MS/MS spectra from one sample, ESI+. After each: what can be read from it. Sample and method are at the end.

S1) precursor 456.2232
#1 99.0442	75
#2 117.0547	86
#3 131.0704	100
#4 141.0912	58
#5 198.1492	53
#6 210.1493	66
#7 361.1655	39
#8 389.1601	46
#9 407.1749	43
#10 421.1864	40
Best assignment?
Composition C22H34NO9+; not identified further. Confidence 1.00. Elutes at 7.2 min.
Peak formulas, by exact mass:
99.0442 = C5H7O2+
117.0547 = C5H9O3+
131.0704 = C6H11O3+
141.0912 = C8H13O2+
198.1492 = C11H20NO2+
210.1493 = C12H20NO2+
361.1655 = C20H25O6+ (loss of C2H9NO3)
389.1601 = C21H25O7+ (loss of CH9NO2)
421.1864 = C22H29O8+ (loss of H2O + NH3)

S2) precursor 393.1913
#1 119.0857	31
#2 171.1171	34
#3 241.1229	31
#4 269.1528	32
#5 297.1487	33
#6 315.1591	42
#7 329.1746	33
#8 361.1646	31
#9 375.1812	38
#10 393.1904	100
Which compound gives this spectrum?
Composition C21H29O7+; not identified further. Confidence 1.00. Elutes at 7.2 min.
Peak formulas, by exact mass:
119.0857 = C9H11+
171.1171 = C13H15+
241.1229 = C16H17O2+ (loss of C5H12O5)
269.1528 = C18H21O2+ (loss of C3H8O5)
297.1487 = C19H21O3+ (loss of C2H8O4)
315.1591 = C19H23O4+ (loss of C2H6O3)
329.1746 = C20H25O4+ (loss of CH2O2 + H2O)
361.1646 = C20H25O6+ (loss of CH4O)
375.1812 = C21H27O6+ (loss of H2O)
393.1904 = C21H29O7+ (precursor)

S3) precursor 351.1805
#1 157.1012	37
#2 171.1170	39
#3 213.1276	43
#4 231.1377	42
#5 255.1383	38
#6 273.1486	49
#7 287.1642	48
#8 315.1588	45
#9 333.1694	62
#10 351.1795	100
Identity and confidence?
Composition C19H27O6+; not identified further. Confidence 1.00. Elutes at 7.2 min.
Peak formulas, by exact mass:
157.1012 = C12H13+ (loss of C7H14O6)
171.1170 = C13H15+ (loss of C6H12O6)
213.1276 = C15H17O+ (loss of C4H10O5)
231.1377 = C15H19O2+ (loss of C4H8O4)
255.1383 = C17H19O2+ (loss of C2H8O4)
273.1486 = C17H21O3+ (loss of C2H6O3)
287.1642 = C18H23O3+ (loss of CH2O2 + H2O)
315.1588 = C19H23O4+ (loss of 2 H2O)
333.1694 = C19H25O5+ (loss of H2O)
351.1795 = C19H27O6+ (precursor)

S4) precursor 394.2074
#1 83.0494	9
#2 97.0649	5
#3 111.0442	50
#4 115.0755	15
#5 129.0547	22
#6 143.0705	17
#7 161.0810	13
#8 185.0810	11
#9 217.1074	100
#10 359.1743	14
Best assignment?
C17H32NO9+; most likely C17H28O9 as [M+NH4]+. No structure assigned. Confidence 0.99. Elutes at 7.3 min.
Peak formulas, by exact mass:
83.0494 = C5H7O+
97.0649 = C6H9O+
111.0442 = C6H7O2+
115.0755 = C6H11O2+
129.0547 = C6H9O3+
143.0705 = C7H11O3+
161.0810 = C7H13O4+
185.0810 = C9H13O4+
217.1074 = C10H17O5+ (loss of C7H15NO4)

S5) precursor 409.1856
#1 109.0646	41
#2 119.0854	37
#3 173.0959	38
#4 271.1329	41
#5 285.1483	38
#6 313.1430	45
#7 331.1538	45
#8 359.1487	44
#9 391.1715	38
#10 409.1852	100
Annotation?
Composition C21H29O8+; not identified further. Confidence 1.00. Elutes at 7.3 min.
Peak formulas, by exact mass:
109.0646 = C7H9O+
119.0854 = C9H11+
173.0959 = C12H13O+
271.1329 = C17H19O3+ (loss of C4H10O5)
285.1483 = C18H21O3+ (loss of C3H8O5)
313.1430 = C19H21O4+ (loss of C2H8O4)
331.1538 = C19H23O5+ (loss of C2H6O3)
359.1487 = C20H23O6+ (loss of CH6O2)
409.1852 = C21H29O8+ (precursor)

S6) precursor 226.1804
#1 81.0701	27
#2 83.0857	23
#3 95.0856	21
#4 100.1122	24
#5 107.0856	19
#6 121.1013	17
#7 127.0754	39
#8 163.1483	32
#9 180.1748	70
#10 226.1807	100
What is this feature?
C13H24NO2+; most likely C13H23NO2 as [M+H]+. No structure assigned. Confidence 0.85. Elutes at 7.4 min.
Peak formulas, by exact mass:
81.0701 = C6H9+ (loss of C7H15NO2)
83.0857 = C6H11+ (loss of C7H13NO2)
95.0856 = C7H11+ (loss of C6H13NO2)
100.1122 = C6H14N+ (loss of C7H10O2)
107.0856 = C8H11+ (loss of C5H13NO2)
121.1013 = C9H13+ (loss of C4H11NO2)
127.0754 = C7H11O2+ (loss of C6H13N)
163.1483 = C12H19+ (loss of CH5NO2)
180.1748 = C12H22N+ (loss of CH2O2)
226.1807 = C13H24NO2+ (precursor)

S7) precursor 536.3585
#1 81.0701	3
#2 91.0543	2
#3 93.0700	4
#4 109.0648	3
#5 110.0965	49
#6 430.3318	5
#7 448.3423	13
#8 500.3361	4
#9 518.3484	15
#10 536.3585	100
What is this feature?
Composition C30H50NO7+; not identified further. Confidence 0.99. Elutes at 7.4 min.
Peak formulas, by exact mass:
81.0701 = C6H9+
91.0543 = C7H7+
93.0700 = C7H9+
109.0648 = C7H9O+
110.0965 = C7H12N+
430.3318 = C27H44NO3+ (loss of C3H6O4)
448.3423 = C27H46NO4+ (loss of C3H4O3)
500.3361 = C30H46NO5+ (loss of 2 H2O)
518.3484 = C30H48NO6+ (loss of H2O)
536.3585 = C30H50NO7+ (precursor)

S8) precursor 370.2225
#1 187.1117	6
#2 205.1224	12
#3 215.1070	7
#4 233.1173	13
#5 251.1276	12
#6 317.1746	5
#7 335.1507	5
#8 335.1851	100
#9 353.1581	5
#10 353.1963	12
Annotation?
C19H32NO6+; most likely C19H28O6 as [M+NH4]+. No structure assigned. Confidence 0.98. Elutes at 7.4 min.
Peak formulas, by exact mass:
187.1117 = C13H15O+ (loss of C6H17NO5)
205.1224 = C13H17O2+ (loss of C6H15NO4)
251.1276 = C14H19O4+ (loss of C5H13NO2)
317.1746 = C19H25O4+ (loss of 2 H2O + NH3)
335.1851 = C19H27O5+ (loss of H2O + NH3)
353.1963 = C19H29O6+ (loss of NH3)

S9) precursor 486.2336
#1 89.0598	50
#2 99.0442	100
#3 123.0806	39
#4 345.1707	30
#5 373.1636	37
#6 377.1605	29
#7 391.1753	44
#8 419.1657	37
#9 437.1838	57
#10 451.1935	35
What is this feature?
C23H36NO10+; most likely C23H32O10 as [M+NH4]+. No structure assigned. Confidence 0.95. Elutes at 7.4 min.
Peak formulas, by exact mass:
89.0598 = C4H9O2+
99.0442 = C5H7O2+
123.0806 = C8H11O+
345.1707 = C20H25O5+ (loss of C3H11NO5)
373.1636 = C21H25O6+ (loss of C2H11NO4)
377.1605 = C20H25O7+ (loss of C3H11NO3)
391.1753 = C21H27O7+ (loss of C2H9NO3)

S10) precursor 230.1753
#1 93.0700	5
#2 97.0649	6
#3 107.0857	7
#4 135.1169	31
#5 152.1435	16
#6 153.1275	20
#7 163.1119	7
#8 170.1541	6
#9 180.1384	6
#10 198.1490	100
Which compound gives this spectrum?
C12H24NO3+; most likely C12H23NO3 as [M+H]+. No structure assigned. Class: Fatty Acyls. Confidence 1.00. Elutes at 7.4 min.
Peak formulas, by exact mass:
93.0700 = C7H9+ (loss of C5H15NO3)
97.0649 = C6H9O+ (loss of C6H15NO2)
107.0857 = C8H11+ (loss of C4H13NO3)
135.1169 = C10H15+ (loss of C2H9NO3)
152.1435 = C10H18N+ (loss of C2H6O3)
153.1275 = C10H17O+ (loss of C2H7NO2)
163.1119 = C11H15O+ (loss of CH9NO2)
170.1541 = C10H20NO+ (loss of C2H4O2)
180.1384 = C11H18NO+ (loss of CH6O2)
198.1490 = C11H20NO2+ (loss of CH4O)

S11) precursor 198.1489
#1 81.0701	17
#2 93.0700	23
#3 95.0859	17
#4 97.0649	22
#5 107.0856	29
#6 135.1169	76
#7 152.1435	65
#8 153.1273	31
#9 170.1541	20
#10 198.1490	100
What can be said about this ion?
Composition C11H20NO2+; not identified further. Confidence 1.00. Possibly an in-source product of S10. Elutes at 7.4 min.
Peak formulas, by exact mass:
81.0701 = C6H9+ (loss of C5H11NO2)
93.0700 = C7H9+ (loss of C4H11NO2)
95.0859 = C7H11+ (loss of C4H9NO2)
97.0649 = C6H9O+ (loss of C5H11NO)
107.0856 = C8H11+ (loss of C3H9NO2)
135.1169 = C10H15+ (loss of CH5NO2)
152.1435 = C10H18N+ (loss of CH2O2)
153.1273 = C10H17O+ (loss of CH3NO)
170.1541 = C10H20NO+ (loss of CO)
198.1490 = C11H20NO2+ (precursor)

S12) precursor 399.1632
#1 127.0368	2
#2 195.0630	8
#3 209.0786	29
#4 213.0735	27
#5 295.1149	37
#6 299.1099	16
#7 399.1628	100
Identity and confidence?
C17H28NaO9+; most likely C17H28O9 as [M+Na]+. No structure assigned. Class: Carboxylic acids and derivatives. Confidence 0.98. Elutes at 7.5 min.
Peak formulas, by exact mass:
127.0368 = C4H8NaO3+
195.0630 = C8H12NaO4+
209.0786 = C9H14NaO4+ (loss of C8H14O5)
213.0735 = C8H14NaO5+ (loss of C9H14O4)
295.1149 = C13H20NaO6+ (loss of C4H8O3)
299.1099 = C12H20NaO7+ (loss of C5H8O2)
399.1628 = C17H28NaO9+ (precursor)
Structure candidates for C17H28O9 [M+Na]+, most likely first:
COC(=O)CC(C)OC(=O)CC(C)OC(=O)CC(C)OC(=O)CC(C)O (in silico) (0.20)
other (0.80)

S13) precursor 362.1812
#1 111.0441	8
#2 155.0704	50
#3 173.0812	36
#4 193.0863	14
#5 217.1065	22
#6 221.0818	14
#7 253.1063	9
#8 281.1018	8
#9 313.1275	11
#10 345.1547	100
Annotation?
C16H28NO8+; most likely C16H24O8 as [M+NH4]+. No structure assigned. Confidence 0.89. Elutes at 7.5 min.
Peak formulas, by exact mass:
111.0441 = C6H7O2+
155.0704 = C8H11O3+
173.0812 = C8H13O4+ (loss of C8H15NO4)
193.0863 = C11H13O3+ (loss of C5H15NO5)
217.1065 = C10H17O5+ (loss of C6H11NO3)
253.1063 = C13H17O5+ (loss of C3H11NO3)
281.1018 = C14H17O6+ (loss of C2H11NO2)
313.1275 = C15H21O7+ (loss of CH7NO)
345.1547 = C16H25O8+ (loss of NH3)
Structure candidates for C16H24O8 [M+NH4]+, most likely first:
1,4,11,14-tetraoxacycloicosane-5,10,15,20-tetrone, O=C1CCCCC(=O)OCCOC(=O)CCCCC(=O)OCCO1 (0.14)
other (0.86)

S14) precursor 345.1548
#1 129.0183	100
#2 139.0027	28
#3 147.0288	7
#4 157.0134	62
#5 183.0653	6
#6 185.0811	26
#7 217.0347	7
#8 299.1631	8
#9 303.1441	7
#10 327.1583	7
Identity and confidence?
Composition C16H25O8+; not identified further. Confidence 1.00. Elutes at 7.6 min.
Peak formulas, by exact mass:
129.0183 = C5H5O4+
147.0288 = C5H7O5+ (loss of C11H18O3)
157.0134 = C6H5O5+ (loss of C10H20O3)
183.0653 = C9H11O4+ (loss of C7H14O4)
185.0811 = C9H13O4+ (loss of C7H12O4)
217.0347 = C8H9O7+ (loss of C8H16O)
303.1441 = C14H23O7+ (loss of C2H2O)

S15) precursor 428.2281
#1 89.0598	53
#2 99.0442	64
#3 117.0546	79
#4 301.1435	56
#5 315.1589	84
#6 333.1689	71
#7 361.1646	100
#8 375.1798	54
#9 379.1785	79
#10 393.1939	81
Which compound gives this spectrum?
C21H34NO8+; most likely C21H30O8 as [M+NH4]+. No structure assigned. Confidence 0.91. Elutes at 7.6 min.
Peak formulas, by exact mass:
89.0598 = C4H9O2+
99.0442 = C5H7O2+
117.0546 = C5H9O3+
301.1435 = C18H21O4+ (loss of C3H13NO4)
315.1589 = C19H23O4+ (loss of C2H11NO4)
333.1689 = C19H25O5+ (loss of C2H9NO3)
361.1646 = C20H25O6+ (loss of CH9NO2)
375.1798 = C21H27O6+ (loss of 2 H2O + NH3)

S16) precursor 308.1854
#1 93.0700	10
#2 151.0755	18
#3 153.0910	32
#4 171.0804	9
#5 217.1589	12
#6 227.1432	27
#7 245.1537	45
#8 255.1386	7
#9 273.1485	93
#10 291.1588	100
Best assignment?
C17H26NO4+; most likely C17H22O4 as [M+NH4]+. No structure assigned. Confidence 0.99. Elutes at 7.6 min.
Peak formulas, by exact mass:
93.0700 = C7H9+
151.0755 = C9H11O2+ (loss of C8H15NO2)
153.0910 = C9H13O2+ (loss of C8H13NO2)
217.1589 = C15H21O+ (loss of C2H5NO3)
227.1432 = C16H19O+ (loss of CH7NO3)
245.1537 = C16H21O2+ (loss of CH5NO2)
255.1386 = C17H19O2+ (loss of 2 H2O + NH3)
273.1485 = C17H21O3+ (loss of H2O + NH3)
291.1588 = C17H23O4+ (loss of NH3)

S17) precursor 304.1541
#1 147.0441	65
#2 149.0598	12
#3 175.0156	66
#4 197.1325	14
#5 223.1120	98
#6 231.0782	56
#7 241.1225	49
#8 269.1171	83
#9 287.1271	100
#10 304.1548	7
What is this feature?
C17H22NO4+; most likely C17H18O4 as [M+NH4]+. No structure assigned. Confidence 0.93. Elutes at 7.6 min.
Peak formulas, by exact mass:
147.0441 = C9H7O2+ (loss of C8H15NO2)
149.0598 = C9H9O2+ (loss of C8H13NO2)
197.1325 = C15H17+ (loss of C2H5NO4)
223.1120 = C16H15O+ (loss of CH7NO3)
241.1225 = C16H17O2+ (loss of CH5NO2)
269.1171 = C17H17O3+ (loss of H2O + NH3)
287.1271 = C17H19O4+ (loss of NH3)
304.1548 = C17H22NO4+ (precursor)

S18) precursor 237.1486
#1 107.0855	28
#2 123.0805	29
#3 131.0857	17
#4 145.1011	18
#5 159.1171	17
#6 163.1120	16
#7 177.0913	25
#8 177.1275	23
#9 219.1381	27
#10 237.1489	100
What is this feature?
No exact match. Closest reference: Walleminone, C=C1CC(O)C(O)C(C)C(=O)CC2C1CC2(C)C ([M+H-H2O]+ 235.1693), shifted by +1.9793 (+O -CH2). That gives C14H21O3+. Treat the relationship as a lead only. Elutes at 7.6 min.
Peak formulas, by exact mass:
107.0855 = C8H11+ (loss of C6H10O3)
123.0805 = C8H11O+ (loss of C6H10O2)
131.0857 = C10H11+ (loss of C4H10O3)
145.1011 = C11H13+ (loss of C3H8O3)
159.1171 = C12H15+ (loss of C2H6O3)
163.1120 = C11H15O+ (loss of C3H6O2)
177.0913 = C11H13O2+ (loss of C3H8O)
177.1275 = C12H17O+ (loss of C2H4O2)
219.1381 = C14H19O2+ (loss of H2O)
237.1489 = C14H21O3+ (precursor)

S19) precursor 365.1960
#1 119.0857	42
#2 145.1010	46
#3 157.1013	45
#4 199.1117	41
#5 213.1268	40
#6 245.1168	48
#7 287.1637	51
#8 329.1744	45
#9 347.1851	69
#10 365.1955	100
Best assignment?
Composition C20H29O6+; not identified further. Confidence 1.00. Elutes at 7.7 min.
Peak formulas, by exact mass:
119.0857 = C9H11+
145.1010 = C11H13+
157.1013 = C12H13+
199.1117 = C14H15O+ (loss of C6H14O5)
213.1268 = C15H17O+ (loss of C5H12O5)
245.1168 = C15H17O3+ (loss of C5H12O3)
287.1637 = C18H23O3+ (loss of C2H6O3)
329.1744 = C20H25O4+ (loss of 2 H2O)
347.1851 = C20H27O5+ (loss of H2O)
365.1955 = C20H29O6+ (precursor)

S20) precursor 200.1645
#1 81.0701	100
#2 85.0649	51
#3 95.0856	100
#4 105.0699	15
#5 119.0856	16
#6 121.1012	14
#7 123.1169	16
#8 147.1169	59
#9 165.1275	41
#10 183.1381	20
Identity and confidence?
Composition C11H22NO2+; not identified further. Confidence 0.96. Elutes at 7.7 min.
Peak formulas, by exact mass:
81.0701 = C6H9+ (loss of C5H13NO2)
85.0649 = C5H9O+ (loss of C6H13NO)
95.0856 = C7H11+ (loss of C4H11NO2)
105.0699 = C8H9+ (loss of C3H13NO2)
119.0856 = C9H11+ (loss of C2H11NO2)
121.1012 = C9H13+ (loss of C2H9NO2)
123.1169 = C9H15+ (loss of C2H7NO2)
147.1169 = C11H15+ (loss of 2 H2O + NH3)
165.1275 = C11H17O+ (loss of H2O + NH3)
183.1381 = C11H19O2+ (loss of NH3)

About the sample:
Study organism: Coral reef
Material: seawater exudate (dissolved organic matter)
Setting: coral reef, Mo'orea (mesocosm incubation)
Title: IIN - Coral Reef Metabolites Moorea
